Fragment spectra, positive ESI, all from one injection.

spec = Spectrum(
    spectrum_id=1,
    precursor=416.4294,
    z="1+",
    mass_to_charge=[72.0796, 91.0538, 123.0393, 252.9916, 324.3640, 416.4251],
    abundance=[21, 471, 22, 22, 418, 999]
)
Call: Composition C29H54N+; not identified further. Likely class: Benzene and substituted derivatives. (p = 0.99). tR 13.8 min.
Possible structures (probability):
30% N-benzyldocosan-1-amine, CCCCCCCCCCCCCCCCCCCCCCNCc1ccccc1 as [M+H]+
20% benzyl-icosyl-dimethylazanium, CCCCCCCCCCCCCCCCCCCC[N+](C)(C)Cc1ccccc1 as [M]+
9% N-benzyl-20-methylhenicosan-1-amine, CC(C)CCCCCCCCCCCCCCCCCCCNCc1ccccc1 as [M+H]+
8% benzyl-dimethyl-(2-methylnonadecyl)azanium, CCCCCCCCCCCCCCCCCC(C)C[N+](C)(C)Cc1ccccc1 as [M]+
6% benzyl-methyl-octadecyl-propylazanium, CCCCCCCCCCCCCCCCCC[N+](C)(CCC)Cc1ccccc1 as [M]+
27% not listed

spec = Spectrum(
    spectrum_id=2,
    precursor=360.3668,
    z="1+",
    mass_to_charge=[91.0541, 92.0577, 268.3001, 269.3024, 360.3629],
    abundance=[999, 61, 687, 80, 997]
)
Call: [M]+ of C25H46N: Cetalkonium, CCCCCCCCCCCCCCCC[N+](C)(C)Cc1ccccc1, or an isomer much like it. Likely class: Benzene and substituted derivatives. (p = 0.97). tR 14.0 min.
Possible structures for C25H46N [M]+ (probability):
97% Cetalkonium, CCCCCCCCCCCCCCCC[N+](C)(C)Cc1ccccc1
3% not listed

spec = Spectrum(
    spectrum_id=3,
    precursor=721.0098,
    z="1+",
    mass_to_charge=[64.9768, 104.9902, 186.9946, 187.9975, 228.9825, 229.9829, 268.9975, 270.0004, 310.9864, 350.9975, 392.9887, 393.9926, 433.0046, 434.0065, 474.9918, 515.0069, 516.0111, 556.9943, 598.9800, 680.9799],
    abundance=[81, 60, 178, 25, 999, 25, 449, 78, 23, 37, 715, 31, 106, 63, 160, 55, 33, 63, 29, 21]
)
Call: No annotation. tR 13.8 min.

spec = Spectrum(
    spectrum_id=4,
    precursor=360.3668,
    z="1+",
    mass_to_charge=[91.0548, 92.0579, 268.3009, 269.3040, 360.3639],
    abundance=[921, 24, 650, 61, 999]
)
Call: [M]+ of C25H46N: Cetalkonium, CCCCCCCCCCCCCCCC[N+](C)(C)Cc1ccccc1, or an isomer much like it. Likely class: Benzene and substituted derivatives. (p = 0.97). tR 13.7 min.
Possible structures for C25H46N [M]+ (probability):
97% Cetalkonium, CCCCCCCCCCCCCCCC[N+](C)(C)Cc1ccccc1
3% not listed

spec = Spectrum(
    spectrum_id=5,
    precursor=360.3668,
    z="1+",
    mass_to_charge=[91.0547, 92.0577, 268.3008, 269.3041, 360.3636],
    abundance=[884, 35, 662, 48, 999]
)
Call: [M]+ of C25H46N: Cetalkonium, CCCCCCCCCCCCCCCC[N+](C)(C)Cc1ccccc1, or an isomer much like it. Likely class: Benzene and substituted derivatives. (p = 0.97). tR 13.5 min.
Possible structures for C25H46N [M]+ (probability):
97% Cetalkonium, CCCCCCCCCCCCCCCC[N+](C)(C)Cc1ccccc1
3% not listed

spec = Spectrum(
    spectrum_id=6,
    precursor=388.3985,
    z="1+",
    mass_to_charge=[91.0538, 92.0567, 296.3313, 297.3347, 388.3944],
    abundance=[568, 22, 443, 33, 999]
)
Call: [M]+ of C27H50N: N-Benzyldimethylstearyl ammonium, CCCCCCCCCCCCCCCCCC[N+](C)(C)Cc1ccccc1, or an isomer much like it. Likely class: Benzene and substituted derivatives. (p = 0.96). tR 13.9 min.
Possible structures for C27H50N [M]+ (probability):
96% N-Benzyldimethylstearyl ammonium, CCCCCCCCCCCCCCCCCC[N+](C)(C)Cc1ccccc1
4% not listed

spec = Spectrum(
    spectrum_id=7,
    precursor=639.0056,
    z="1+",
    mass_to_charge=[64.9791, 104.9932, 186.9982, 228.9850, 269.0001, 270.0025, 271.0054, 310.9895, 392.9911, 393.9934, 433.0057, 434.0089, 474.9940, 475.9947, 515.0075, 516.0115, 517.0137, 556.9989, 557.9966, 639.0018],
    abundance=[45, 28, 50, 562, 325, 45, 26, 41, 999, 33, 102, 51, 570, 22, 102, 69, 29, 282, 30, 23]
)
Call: No confident match or formula. tR 13.8 min.

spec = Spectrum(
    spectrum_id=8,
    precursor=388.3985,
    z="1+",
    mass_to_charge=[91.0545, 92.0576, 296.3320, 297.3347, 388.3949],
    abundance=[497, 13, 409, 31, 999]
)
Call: [M]+ of C27H50N: N-Benzyldimethylstearyl ammonium, CCCCCCCCCCCCCCCCCC[N+](C)(C)Cc1ccccc1, or an isomer much like it. Likely class: Benzene and substituted derivatives. (p = 0.96). tR 13.6 min.
Possible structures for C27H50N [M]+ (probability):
96% N-Benzyldimethylstearyl ammonium, CCCCCCCCCCCCCCCCCC[N+](C)(C)Cc1ccccc1
4% not listed

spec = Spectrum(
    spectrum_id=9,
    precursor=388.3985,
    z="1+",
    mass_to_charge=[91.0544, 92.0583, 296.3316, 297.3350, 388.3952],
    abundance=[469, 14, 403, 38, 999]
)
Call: [M]+ of C27H50N: N-Benzyldimethylstearyl ammonium, CCCCCCCCCCCCCCCCCC[N+](C)(C)Cc1ccccc1, or an isomer much like it. Likely class: Benzene and substituted derivatives. (p = 0.96). tR 13.4 min.
Possible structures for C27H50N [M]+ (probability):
96% N-Benzyldimethylstearyl ammonium, CCCCCCCCCCCCCCCCCC[N+](C)(C)Cc1ccccc1
4% not listed

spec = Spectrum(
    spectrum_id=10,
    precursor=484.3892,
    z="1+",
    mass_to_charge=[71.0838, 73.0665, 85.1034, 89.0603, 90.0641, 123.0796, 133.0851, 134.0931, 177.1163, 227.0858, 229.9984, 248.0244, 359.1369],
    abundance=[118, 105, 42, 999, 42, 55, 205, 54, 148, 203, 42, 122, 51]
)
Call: Ion C24H54NO8+, likely [M+NH4]+ of C24H50O8; structure open. Likely class: Organooxygen compounds. (p = 0.91). tR 13.5 min.
Possible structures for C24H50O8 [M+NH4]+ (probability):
30% CCCCCCCCCCOCCOCCOCCOCCOCCOCCOCCO
5% CCCCCC(CCC)COCCOCCOCCOCCOCCOCCOCCO
4% CCCCCCCCC(C)OCCOCCOCCOCCOCCOCCOCCO (in silico)
61% not listed

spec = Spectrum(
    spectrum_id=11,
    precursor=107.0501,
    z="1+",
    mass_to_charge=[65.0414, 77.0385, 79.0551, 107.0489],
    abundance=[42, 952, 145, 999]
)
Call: Composition C7H7O+; not identified further. Possibly formed in the source. (p = 1.00). tR 13.3 min.

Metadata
Mass spectrometer: 6560 Q-TOF LC/MS
Study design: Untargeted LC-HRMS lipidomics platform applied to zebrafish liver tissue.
Sample: run type: pooled QC
Study: Lipidomics of zebrafish liver tissues
Keywords: lipidomics
